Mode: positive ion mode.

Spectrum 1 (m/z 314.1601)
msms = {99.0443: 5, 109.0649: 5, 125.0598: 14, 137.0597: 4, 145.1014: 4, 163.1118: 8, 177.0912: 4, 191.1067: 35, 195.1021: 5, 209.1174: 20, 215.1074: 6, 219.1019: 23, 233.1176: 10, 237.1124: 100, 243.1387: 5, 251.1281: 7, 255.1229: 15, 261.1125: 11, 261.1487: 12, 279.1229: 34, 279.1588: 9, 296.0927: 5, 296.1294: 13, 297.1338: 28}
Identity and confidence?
Ion C15H24NO6+, likely [M+NH4]+ of C15H20O6; structure open. Retention time: 303 s.
Annotated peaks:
297.1338 C15H21O6+ (NH3 lost)
279.1229 C15H19O5+ (H2O + NH3 lost)
261.1125 C15H17O4+ (2 H2O + NH3 lost)
255.1229 C13H19O5+ (C2H5NO lost)
251.1281 C14H19O4+ (CH5NO2 lost)
237.1124 C13H17O4+ (C2H7NO2 lost)
233.1176 C14H17O3+ (CH7NO3 lost)
219.1019 C13H15O3+ (C2H9NO3 lost)
215.1074 C14H15O2+ (CH9NO4 lost)
209.1174 C12H17O3+
195.1021 C11H15O3+
191.1067 C12H15O2+
177.0912 C11H13O2+
163.1118 C11H15O+
145.1014 C11H13+
137.0597 C8H9O2+
125.0598 C7H9O2+
109.0649 C7H9O+
99.0443 C5H7O2+

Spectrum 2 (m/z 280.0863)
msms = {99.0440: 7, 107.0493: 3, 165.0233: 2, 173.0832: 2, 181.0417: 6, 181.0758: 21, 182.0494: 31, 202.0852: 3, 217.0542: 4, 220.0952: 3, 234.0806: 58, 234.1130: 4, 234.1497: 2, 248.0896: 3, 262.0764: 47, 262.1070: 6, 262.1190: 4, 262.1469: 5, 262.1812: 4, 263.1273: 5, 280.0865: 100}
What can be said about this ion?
Ion C11H14N5O2S+, likely [M+H]+ of C11H13N5O2S; structure open. Retention time: 307 s.
Annotated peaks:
280.0865 C11H14N5O2S+ (precursor)
262.0764 C11H12N5OS+ (H2O lost)
234.0806 C10H12N5S+ (CH2O2 lost)
217.0542 C10H9N4S+ (CH5NO2 lost)
182.0494 C6H8N5S+ (C5H6O2 lost)
181.0417 C6H7N5S+•
165.0233 C6H5N4S+
107.0493 C7H7O+
99.0440 C5H7O2+
Ranked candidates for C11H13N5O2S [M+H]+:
0.22 CSc1nc(NCC=C(C)C(=O)O)c2[nH]cnc2n1 (in silico)
0.78 other

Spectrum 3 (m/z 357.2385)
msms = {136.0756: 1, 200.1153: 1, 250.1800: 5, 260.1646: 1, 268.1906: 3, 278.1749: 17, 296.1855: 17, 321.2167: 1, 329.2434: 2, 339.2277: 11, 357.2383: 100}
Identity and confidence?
The ion is C18H33N2O5+. Retention time: 306 s.
Annotated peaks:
357.2383 C18H33N2O5+ (precursor)
339.2277 C18H31N2O4+ (H2O lost)
329.2434 C17H33N2O4+ (CO lost)
321.2167 C18H29N2O3+ (2 H2O lost)
296.1855 C16H26NO4+ (C2H7NO lost)
278.1749 C16H24NO3+ (C2H9NO2 lost)
268.1906 C15H26NO3+ (C3H7NO2 lost)
260.1646 C16H22NO2+ (C2H11NO3 lost)
250.1800 C15H24NO2+
136.0756 C8H10NO+

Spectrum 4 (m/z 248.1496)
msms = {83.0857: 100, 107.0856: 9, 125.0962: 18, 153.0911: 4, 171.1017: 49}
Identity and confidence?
Ion C11H22NO5+, likely [M+NH4]+ of C11H18O5; structure open. Retention time: 302 s.
Annotated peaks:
171.1017 C9H15O3+ (C2H7NO2 lost)
153.0911 C9H13O2+ (C2H9NO3 lost)
125.0962 C8H13O+
107.0856 C8H11+
83.0857 C6H11+

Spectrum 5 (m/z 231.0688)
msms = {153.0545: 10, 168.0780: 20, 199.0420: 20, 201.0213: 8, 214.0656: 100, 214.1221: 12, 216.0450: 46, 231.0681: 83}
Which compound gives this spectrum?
Ion C10H15O4S+, likely [M+H]+ of C10H14O4S; structure open. Likely class: Benzene and substituted derivatives. Retention time: 286 s.
Annotated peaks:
231.0681 C10H15O4S+ (precursor)
216.0450 C9H12O4S+•
214.0656 C10H14O3S+•
201.0213 C8H9O4S+ (C2H6 lost)
199.0420 C9H11O3S+ (CH4O lost)
168.0780 C9H12O3+•
153.0545 C8H9O3+ (C2H6OS lost)
Ranked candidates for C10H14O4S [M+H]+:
0.14 1,2,3-trimethoxy-5-methylsulfinylbenzene, COc1cc(S(C)=O)cc(OC)c1OC
0.09 COc1cc(OC)c([S+](C)[O-])cc1OC (in silico)
0.03 COc1cc([S+](C)[O-])c(C)c(O)c1OC (in silico)
0.74 other

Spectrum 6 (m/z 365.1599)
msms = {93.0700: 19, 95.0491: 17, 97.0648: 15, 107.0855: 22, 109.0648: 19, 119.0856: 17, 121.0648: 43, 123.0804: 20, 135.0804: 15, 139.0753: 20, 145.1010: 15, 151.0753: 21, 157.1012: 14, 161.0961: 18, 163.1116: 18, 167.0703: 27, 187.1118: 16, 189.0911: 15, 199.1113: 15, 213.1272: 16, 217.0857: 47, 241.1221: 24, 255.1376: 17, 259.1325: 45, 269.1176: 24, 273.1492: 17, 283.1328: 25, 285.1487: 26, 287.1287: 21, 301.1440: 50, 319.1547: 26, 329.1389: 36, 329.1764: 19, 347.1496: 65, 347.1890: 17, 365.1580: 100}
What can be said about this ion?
The ion is C19H25O7+. Retention time: 305 s.
Annotated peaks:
365.1580 C19H25O7+ (precursor)
347.1496 C19H23O6+ (H2O lost)
329.1389 C19H21O5+ (2 H2O lost)
319.1547 C18H23O5+ (CH2O2 lost)
301.1440 C18H21O4+ (CH2O2 + H2O lost)
285.1487 C18H21O3+ (CH4O4 lost)
283.1328 C18H19O3+ (CH6O4 lost)
273.1492 C17H21O3+ (C2H4O4 lost)
269.1176 C17H17O3+ (C2H8O4 lost)
259.1325 C16H19O3+
255.1376 C17H19O2+
241.1221 C16H17O2+
217.0857 C13H13O3+
213.1272 C15H17O+
199.1113 C14H15O+
189.0911 C12H13O2+
187.1118 C13H15O+
167.0703 C9H11O3+
163.1116 C11H15O+
161.0961 C11H13O+
157.1012 C12H13+
151.0753 C9H11O2+
145.1010 C11H13+
139.0753 C8H11O2+
135.0804 C9H11O+
123.0804 C8H11O+
121.0648 C8H9O+
119.0856 C9H11+
109.0648 C7H9O+
107.0855 C8H11+
97.0648 C6H9O+
95.0491 C6H7O+
93.0700 C7H9+

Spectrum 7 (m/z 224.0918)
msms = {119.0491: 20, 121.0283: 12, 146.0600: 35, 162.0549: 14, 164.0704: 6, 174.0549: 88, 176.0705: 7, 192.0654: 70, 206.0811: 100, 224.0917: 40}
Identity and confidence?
Ion C11H14NO4+, likely [M+H]+ of C11H13NO4; structure open. Retention time: 289 s.
Annotated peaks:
224.0917 C11H14NO4+ (precursor)
206.0811 C11H12NO3+ (H2O lost)
192.0654 C10H10NO3+ (CH4O lost)
176.0705 C10H10NO2+ (CH4O2 lost)
174.0549 C10H8NO2+ (CH6O2 lost)
164.0704 C9H10NO2+ (C2H4O2 lost)
162.0549 C9H8NO2+ (C2H6O2 lost)
146.0600 C9H8NO+ (C2H6O3 lost)
121.0283 C7H5O2+
119.0491 C8H7O+
Ranked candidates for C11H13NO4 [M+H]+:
0.23 COC(=O)C1=CNC2OCC3(O)C=CC1C23
0.09 COC(=O)C(CO)N=Cc1ccc(O)cc1
0.05 COC(=O)C(CO)N=Cc1ccccc1O
0.63 other

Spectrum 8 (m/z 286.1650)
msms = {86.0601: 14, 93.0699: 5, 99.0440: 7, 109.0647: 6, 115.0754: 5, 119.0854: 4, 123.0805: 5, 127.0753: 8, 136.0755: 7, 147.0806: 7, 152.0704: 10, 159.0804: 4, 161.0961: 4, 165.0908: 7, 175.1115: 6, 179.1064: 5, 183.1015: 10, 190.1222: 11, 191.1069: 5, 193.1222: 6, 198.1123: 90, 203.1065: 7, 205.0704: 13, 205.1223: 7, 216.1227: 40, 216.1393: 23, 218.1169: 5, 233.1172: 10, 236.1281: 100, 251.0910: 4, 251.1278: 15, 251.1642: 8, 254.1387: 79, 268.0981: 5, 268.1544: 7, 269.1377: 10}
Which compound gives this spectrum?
The ion is C14H24NO5+. Retention time: 292 s.
Annotated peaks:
269.1377 C14H21O5+ (NH3 lost)
268.1544 C14H22NO4+ (H2O lost)
254.1387 C13H20NO4+ (CH4O lost)
251.1278 C14H19O4+ (H2O + NH3 lost)
236.1281 C13H18NO3+ (CH6O2 lost)
233.1172 C14H17O3+ (2 H2O + NH3 lost)
218.1169 C13H16NO2+ (CH8O3 lost)
216.1227 C10H18NO4+ (C4H6O lost)
205.1223 C13H17O2+ (CH7NO3 lost)
203.1065 C13H15O2+ (CH9NO3 lost)
198.1123 C10H16NO3+ (C4H8O2 lost)
193.1222 C12H17O2+ (C2H7NO3 lost)
191.1069 C12H15O2+ (C2H9NO3 lost)
190.1222 C12H16NO+ (C2H8O4 lost)
183.1015 C10H15O3+
179.1064 C11H15O2+
175.1115 C12H15O+
165.0908 C10H13O2+
161.0961 C11H13O+
159.0804 C11H11O+
152.0704 C8H10NO2+
147.0806 C10H11O+
136.0755 C8H10NO+
127.0753 C7H11O2+
123.0805 C8H11O+
119.0854 C9H11+
115.0754 C6H11O2+
109.0647 C7H9O+
99.0440 C5H7O2+
93.0699 C7H9+
86.0601 C4H8NO+

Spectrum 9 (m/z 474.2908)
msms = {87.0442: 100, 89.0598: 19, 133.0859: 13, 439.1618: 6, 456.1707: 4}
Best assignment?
Ion C20H44NO11+, likely [M+NH4]+ of C20H40O11; structure open. Retention time: 289 s.
Annotated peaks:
133.0859 C6H13O3+
89.0598 C4H9O2+
87.0442 C4H7O2+
Ranked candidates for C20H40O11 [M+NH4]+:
0.23 CC(=O)OCCOCCOCCOCCOCCOCCOCCOCCOCCO (in silico)
0.77 other

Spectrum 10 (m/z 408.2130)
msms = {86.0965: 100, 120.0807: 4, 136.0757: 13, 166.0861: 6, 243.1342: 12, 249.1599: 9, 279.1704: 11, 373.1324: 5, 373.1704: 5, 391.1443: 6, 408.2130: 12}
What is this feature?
Ion C20H30N3O6+, likely [M+H]+ of C20H29N3O6; structure open. Retention time: 296 s.
Annotated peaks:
408.2130 C20H30N3O6+ (precursor)
279.1704 C15H23N2O3+
249.1599 C14H21N2O2+
243.1342 C11H19N2O4+
166.0861 C9H12NO2+
136.0757 C8H10NO+
120.0807 C8H10N+
86.0965 C5H12N+
Ranked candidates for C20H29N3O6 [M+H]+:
0.20 CC(C)CC(NC(=O)CCC(N)C(=O)O)C(=O)NC(Cc1ccccc1)C(=O)O (in silico)
0.12 CCC(C)C(NC(=O)CCC(N)C(=O)O)C(=O)NC(Cc1ccccc1)C(=O)O
0.68 other

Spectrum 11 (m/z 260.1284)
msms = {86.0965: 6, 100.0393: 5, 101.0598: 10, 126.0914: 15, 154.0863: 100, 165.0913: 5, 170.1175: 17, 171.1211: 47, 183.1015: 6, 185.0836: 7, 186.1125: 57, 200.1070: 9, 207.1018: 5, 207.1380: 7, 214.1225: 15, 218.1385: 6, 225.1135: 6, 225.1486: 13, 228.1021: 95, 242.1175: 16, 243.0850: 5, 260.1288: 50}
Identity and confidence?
The ion is C15H18NO3+. Retention time: 303 s.
Annotated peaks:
260.1288 C15H18NO3+ (precursor)
242.1175 C15H16NO2+ (H2O lost)
228.1021 C14H14NO2+ (CH4O lost)
214.1225 C14H16NO+ (CH2O2 lost)
207.1018 C12H15O3+ (C3H3N lost)
200.1070 C13H14NO+ (C2H4O2 lost)
183.1015 C10H15O3+ (C5H3N lost)
165.0913 C10H13O2+ (C5H5NO lost)
154.0863 C8H12NO2+
126.0914 C7H12NO+
101.0598 C5H9O2+
100.0393 C4H6NO2+
86.0965 C5H12N+

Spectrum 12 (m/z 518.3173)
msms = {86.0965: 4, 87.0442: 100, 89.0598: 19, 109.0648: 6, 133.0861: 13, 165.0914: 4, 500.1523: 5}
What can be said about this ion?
Ion C22H48NO12+, likely [M+NH4]+ of C22H44O12; structure open. Likely class: Carboxylic acids and derivatives. Retention time: 300 s.
Annotated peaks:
165.0914 C10H13O2+
133.0861 C6H13O3+
109.0648 C7H9O+
89.0598 C4H9O2+
87.0442 C4H7O2+
Ranked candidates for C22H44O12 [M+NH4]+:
0.21 CC(=O)OCCOCCOCCOCCOCCOCCOCCOCCOCCOCCO (in silico)
0.03 COC(=O)CCOCCOCCOCCOCCOCCOCCOCCOCCOCCO
0.76 other

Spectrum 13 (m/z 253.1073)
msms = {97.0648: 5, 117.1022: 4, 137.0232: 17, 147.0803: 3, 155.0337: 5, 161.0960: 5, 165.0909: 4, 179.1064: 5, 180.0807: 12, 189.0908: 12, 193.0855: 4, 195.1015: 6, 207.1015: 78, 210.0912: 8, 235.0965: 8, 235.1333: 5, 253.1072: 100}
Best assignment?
Ion C13H17O5+, likely [M+H]+ of C13H16O5; structure open. Retention time: 291 s.
Annotated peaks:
253.1072 C13H17O5+ (precursor)
235.0965 C13H15O4+ (H2O lost)
207.1015 C12H15O3+ (CH2O2 lost)
195.1015 C11H15O3+ (C2H2O2 lost)
193.0855 C11H13O3+ (C2H4O2 lost)
189.0908 C12H13O2+ (CH2O2 + H2O lost)
179.1064 C11H15O2+ (C2H2O3 lost)
165.0909 C10H13O2+ (C3H4O3 lost)
161.0960 C11H13O+ (C2H4O4 lost)
155.0337 C7H7O4+ (C6H10O lost)
147.0803 C10H11O+
137.0232 C7H5O3+
97.0648 C6H9O+

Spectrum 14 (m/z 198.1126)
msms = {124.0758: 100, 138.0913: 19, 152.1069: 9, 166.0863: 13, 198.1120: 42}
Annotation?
Ion C10H16NO3+, likely [M+H]+ of C10H15NO3; structure open. Retention time: 304 s.
Annotated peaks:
198.1120 C10H16NO3+ (precursor)
166.0863 C9H12NO2+ (CH4O lost)
152.1069 C9H14NO+ (CH2O2 lost)
138.0913 C8H12NO+ (C2H4O2 lost)
124.0758 C7H10NO+ (C3H6O2 lost)

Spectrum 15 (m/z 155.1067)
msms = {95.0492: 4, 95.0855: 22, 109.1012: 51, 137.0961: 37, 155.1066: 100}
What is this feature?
Ion C9H15O2+, likely [M+H]+ of C9H14O2; structure open. Retention time: 299 s.
Annotated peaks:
155.1066 C9H15O2+ (precursor)
137.0961 C9H13O+ (H2O lost)
109.1012 C8H13+ (CH2O2 lost)
95.0855 C7H11+ (C2H4O2 lost)
95.0492 C6H7O+ (C3H8O lost)
Ranked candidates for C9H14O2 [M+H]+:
0.43 2-nonen-4-olide, CCCCCC1C=CC(=O)O1
0.05 2-butan-2-yl-2,3-dihydropyran-6-one, CCC(C)C1CC=CC(=O)O1
0.03 2-butyl-3-methyl-2H-furan-5-one, CCCCC1OC(=O)C=C1C
0.49 other

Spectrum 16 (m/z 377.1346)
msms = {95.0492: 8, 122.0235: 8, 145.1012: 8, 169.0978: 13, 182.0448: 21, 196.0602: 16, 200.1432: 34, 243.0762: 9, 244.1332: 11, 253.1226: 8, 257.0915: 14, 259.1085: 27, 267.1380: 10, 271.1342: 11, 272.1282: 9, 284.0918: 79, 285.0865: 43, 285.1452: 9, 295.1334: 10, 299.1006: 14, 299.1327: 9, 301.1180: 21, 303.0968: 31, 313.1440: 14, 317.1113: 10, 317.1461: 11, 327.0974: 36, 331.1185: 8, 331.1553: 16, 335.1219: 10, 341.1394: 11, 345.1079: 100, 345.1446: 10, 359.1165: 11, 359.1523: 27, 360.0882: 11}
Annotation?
Ion C18H21N2O7+, likely [M+H]+ of C18H20N2O7; structure open. Retention time: 297 s.
Annotated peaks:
345.1079 C17H17N2O6+ (CH4O lost)
327.0974 C17H15N2O5+ (CH6O2 lost)
303.0968 C15H15N2O5+ (C3H6O2 lost)
301.1180 C16H17N2O4+ (C2H4O3 lost)
299.1006 C13H17NO7+•
285.0865 C15H13N2O4+ (C3H8O3 lost)
284.0918 C16H14NO4+ (C2H7NO3 lost)
272.1282 C16H18NO3+
259.1085 C14H15N2O3+
257.0915 C14H13N2O3+
253.1226 C17H17O2+
244.1332 C15H18NO2+
243.0762 C13H11N2O3+
200.1432 C14H18N+
196.0602 C9H10NO4+
182.0448 C8H8NO4+
169.0978 C8H13N2O2+
145.1012 C11H13+
122.0235 C6H4NO2+
95.0492 C6H7O+
Ranked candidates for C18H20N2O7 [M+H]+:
0.10 COC(=O)C1=C(C)NC(C)=C(C(=O)OC)C1c1ccc(OC)c([N+](=O)[O-])c1
0.90 other

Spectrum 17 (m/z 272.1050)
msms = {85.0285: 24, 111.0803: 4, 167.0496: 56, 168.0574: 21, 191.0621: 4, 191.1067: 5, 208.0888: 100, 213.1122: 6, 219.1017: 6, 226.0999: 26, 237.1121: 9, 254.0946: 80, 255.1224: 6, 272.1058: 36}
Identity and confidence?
Ion C13H19ClNO3+, likely [M+H]+ of C13H18ClNO3; structure open. Retention time: 289 s.
Annotated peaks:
272.1058 C13H19ClNO3+ (precursor)
254.0946 C13H17ClNO2+ (H2O lost)
226.0999 C12H17ClNO+ (CH2O2 lost)
208.0888 C12H15ClN+ (CH2O2 + H2O lost)
191.1067 C12H15O2+ (CH4ClNO lost)
191.0621 C12H12Cl+ (CH7NO3 lost)
168.0574 C9H11ClN+
167.0496 C9H10ClN+•
111.0803 C7H11O+
85.0285 C4H5O2+
Ranked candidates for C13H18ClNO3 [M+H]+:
0.47 CCC(NC(C)C(O)c1ccc(Cl)cc1)C(=O)O
0.03 CCC(NCC(O)c1ccc(Cl)c(C)c1)C(=O)O
0.50 other

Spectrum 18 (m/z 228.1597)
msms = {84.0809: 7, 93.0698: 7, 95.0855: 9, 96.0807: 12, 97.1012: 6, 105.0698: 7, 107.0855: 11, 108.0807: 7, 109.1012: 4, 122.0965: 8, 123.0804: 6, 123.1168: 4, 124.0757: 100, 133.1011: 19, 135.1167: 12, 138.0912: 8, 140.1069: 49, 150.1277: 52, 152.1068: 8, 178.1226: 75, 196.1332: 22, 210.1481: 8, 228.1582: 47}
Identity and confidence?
The ion is C12H22NO3+. Retention time: 304 s.
Annotated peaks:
228.1582 C12H22NO3+ (precursor)
210.1481 C12H20NO2+ (H2O lost)
196.1332 C11H18NO2+ (CH4O lost)
178.1226 C11H16NO+ (CH6O2 lost)
152.1068 C9H14NO+ (C3H8O2 lost)
150.1277 C10H16N+ (C2H6O3 lost)
140.1069 C8H14NO+ (C4H8O2 lost)
138.0912 C8H12NO+ (C4H10O2 lost)
135.1167 C10H15+ (C2H7NO3 lost)
133.1011 C10H13+ (C2H9NO3 lost)
124.0757 C7H10NO+
123.1168 C9H15+
123.0804 C8H11O+
122.0965 C8H12N+
109.1012 C8H13+
108.0807 C7H10N+
107.0855 C8H11+
105.0698 C8H9+
97.1012 C7H13+
96.0807 C6H10N+
95.0855 C7H11+
93.0698 C7H9+
84.0809 C5H10N+

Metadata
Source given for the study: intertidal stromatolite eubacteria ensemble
Instrument: Q Exactive
Setting: stromatolite barrage pool
Method: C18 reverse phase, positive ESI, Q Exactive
Site: S10
Material: pool water (dissolved organic matter)
Title: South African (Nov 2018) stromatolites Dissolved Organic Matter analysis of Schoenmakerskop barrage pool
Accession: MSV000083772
